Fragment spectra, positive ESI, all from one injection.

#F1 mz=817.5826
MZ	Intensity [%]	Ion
355.2634	100	C24H35O2+
373.2739	59	C24H37O3+
356.2662	27
817.5826	20	C48H81O10+ precursor
374.2774	15
391.2831	5	C24H39O4+
799.5700	5	C48H79O9+ loss of H2O
213.1638	5	C16H21+
337.2528	4
245.1546	4
357.2699	3
Call: The ion is C48H81O10+. Class: Steroids and steroid derivatives. RT 4.5 min.
Ranked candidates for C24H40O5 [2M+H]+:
- cholic acid, CC(CCC(=O)O)C1CCC2C3C(O)CC4CC(O)CCC4(C)C3CC(O)C12C, p=0.30
- something else, p=0.70

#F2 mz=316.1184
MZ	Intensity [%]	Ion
189.0546	100	C11H9O3+ loss of C6H9NO2
149.0602	63	C9H9O2+ loss of C8H9NO3
147.0424	23
190.0565	20
161.0612	15
115.0503	11
143.0478	9
105.0339	9	C7H5O+
133.0643	7	C9H9O+ loss of C8H9NO4
171.0598	7
172.0467	6
135.0722	6
238.0786	6
138.0532	6
150.0674	6
231.0074	6
289.1257	5
167.0766	5
187.1113	4	C13H15O+ loss of C4H3NO4
206.0274	4
288.1467	4
225.1212	4
Call: The ion is C17H18NO5+. RT 3.4 min.

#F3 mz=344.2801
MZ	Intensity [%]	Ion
344.2804	100	C19H38NO4+ precursor
85.0275	34	C4H5O2+
285.2053	12	C16H29O4+ loss of C3H9N
342.2650	12
177.1707	4
334.1525	4
156.1464	4
260.9442	3
298.9037	3
105.0426	3
147.0509	3
133.0594	3
322.2700	3
207.0130	3
240.0296	3
163.0735	3
163.9871	3
262.0638	3
202.9534	3
265.1264	3
76.9914	3
101.0384	3	C8H5+
Call: The ion is C19H38NO4+. Class: Fatty Acyls. RT 4.9 min.

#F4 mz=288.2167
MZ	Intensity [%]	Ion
288.2186	100	C15H30NO4+ precursor
85.0280	50	C4H5O2+
229.1430	11	C12H21O4+ loss of C3H9N
265.0873	6
274.9695	5
113.0641	5
184.0500	5
263.9333	5
83.0834	4
146.0106	4
230.1539	4
162.9550	4
246.9848	4
219.0590	4
187.0163	4
130.0546	3
153.0069	3
175.0172	3
205.0086	3
278.8886	3
188.9562	3
259.1193	3
Call: The ion is C15H30NO4+. Class: Fatty Acyls. RT 3.6 min.

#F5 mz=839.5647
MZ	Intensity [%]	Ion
431.2776	100
432.2813	29
839.5654	22	C48H80NaO10+ precursor
355.2637	8	C24H35O2+
449.2891	7
356.2677	6
373.2718	4
433.2848	4
374.2763	3
426.3202	3
Call: The ion is C48H80NaO10+. Class: Steroids and steroid derivatives. RT 4.6 min.

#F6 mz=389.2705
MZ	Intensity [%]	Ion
353.2467	100	C24H33O2+ loss of 2 H2O
389.2661	54	C24H37O4+ precursor
371.2566	49	C24H35O3+ loss of H2O
335.2372	32	C24H31O+ loss of 3 H2O
271.1709	19
354.2533	18	C24H34O2+•
372.2544	15
245.1543	12	C16H21O2+ loss of C8H16O2
355.2625	10
311.2055	9
336.2384	9
193.1224	8	C12H17O2+ loss of C12H20O2
161.0981	8
173.1297	8
197.1362	8
225.1609	8
211.1469	8	C16H19+ loss of C8H18O4
259.1753	8
157.0973	7
185.1347	7
285.1830	7	C19H25O2+ loss of C5H12O2
209.1314	7	C16H17+ loss of C8H20O4
Call: The ion is C24H37O4+. Class: Steroids and steroid derivatives. RT 4.2 min.

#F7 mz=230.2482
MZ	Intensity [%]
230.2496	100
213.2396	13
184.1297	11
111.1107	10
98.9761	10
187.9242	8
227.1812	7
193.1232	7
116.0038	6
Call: No confident match or formula. RT 4.6 min.

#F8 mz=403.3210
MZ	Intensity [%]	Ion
385.3084	100	C26H41O2+ loss of H2O
403.3257	41
386.3143	36
129.0911	15	C7H13O2+
324.2849	14
199.1509	11
227.1862	11
253.2006	10
257.1815	9
119.0831	9
367.3110	9
385.2143	9
135.1170	8	C10H15+
145.0998	8
147.1176	8	C11H15+
215.1792	8	C16H23+ loss of C10H20O3
105.0688	8	C8H9+
271.2253	8	C16H31O3+ loss of C10H12
159.1147	8
249.1636	7
266.2201	7
337.2019	6
Call: The ion is C26H43O3+. RT 4.4 min.

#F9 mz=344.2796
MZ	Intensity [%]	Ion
344.2785	100	C19H38NO4+ precursor
85.0276	33	C4H5O2+
342.2675	8
285.2050	4	C16H29O4+ loss of C3H9N
183.1636	2
86.0321	2
182.1659	2
163.0760	2	C10H11O2+ loss of C9H27NO2
109.0928	2
286.2096	2
285.1646	2
258.1746	1
171.0256	1
211.0251	1
241.1592	1
93.0474	1
129.0770	1
306.0827	1
339.2190	1
95.0729	1
250.7556	1
319.1536	1
Call: The ion is C19H38NO4+. Class: Fatty Acyls. RT 4.9 min.

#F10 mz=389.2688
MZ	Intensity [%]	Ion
353.2478	100	C24H33O2+ loss of 2 H2O
389.2688	81	C24H37O4+ precursor
371.2583	66	C24H35O3+ loss of H2O
335.2385	45	C24H31O+ loss of 3 H2O
354.2488	28
271.1675	18	C18H23O2+ loss of C6H14O2
372.2619	15
245.1528	15	C16H21O2+ loss of C8H16O2
336.2426	12
193.1230	11	C12H17O2+ loss of C12H20O2
195.1397	8
243.1392	8	C16H19O2+ loss of C8H18O2
157.1003	8	C12H13+
197.1310	7	C15H17+ loss of C9H20O4
133.0985	7
317.2268	7	C24H29+ loss of H8O4
241.1617	7
253.1585	6
227.1427	6	C16H19O+ loss of C8H18O3
355.2565	5
143.0866	5
209.1304	5
Call: The ion is C24H37O4+. Class: Steroids and steroid derivatives. RT 4.2 min.

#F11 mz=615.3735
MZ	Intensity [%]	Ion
385.3122	100	C26H41O2+
403.3194	47	C26H43O3+
386.3109	23
404.3211	21
579.3592	20
439.3416	15	C26H47O5+ loss of C6H8O6
561.3434	15	C32H49O8+ loss of 3 H2O
421.3286	14	C26H45O4+ loss of C6H10O7
367.2959	11
145.1002	10	C11H13+
227.1802	8	C17H23+
571.2488	8
129.0880	7
255.2065	7
253.1943	7	C19H25+
173.1321	6	C13H17+
368.3004	6
572.2561	6
171.1159	6	C13H15+
213.1630	6	C16H21+
228.1842	5
387.3281	5
Call: C32H55O11+; most likely C32H54O11 as [M+H]+. No structure assigned. Class: Steroids and steroid derivatives. RT 4.1 min.

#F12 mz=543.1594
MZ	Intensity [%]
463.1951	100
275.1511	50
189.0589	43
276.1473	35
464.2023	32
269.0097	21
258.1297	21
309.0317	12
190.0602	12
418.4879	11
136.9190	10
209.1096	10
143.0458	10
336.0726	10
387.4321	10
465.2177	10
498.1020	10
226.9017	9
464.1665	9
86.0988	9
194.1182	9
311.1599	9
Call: Unassigned. RT 3.4 min.

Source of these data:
Source: Homo sapiens
Instrument: impact
Sample metadata: method: C18 reverse phase, ESI positive, Maxis Impact HD; clinical group: healthy; time: day 6; material: feces; extract: ethanol-water (9:1)
Dataset: Malawi Legume Study
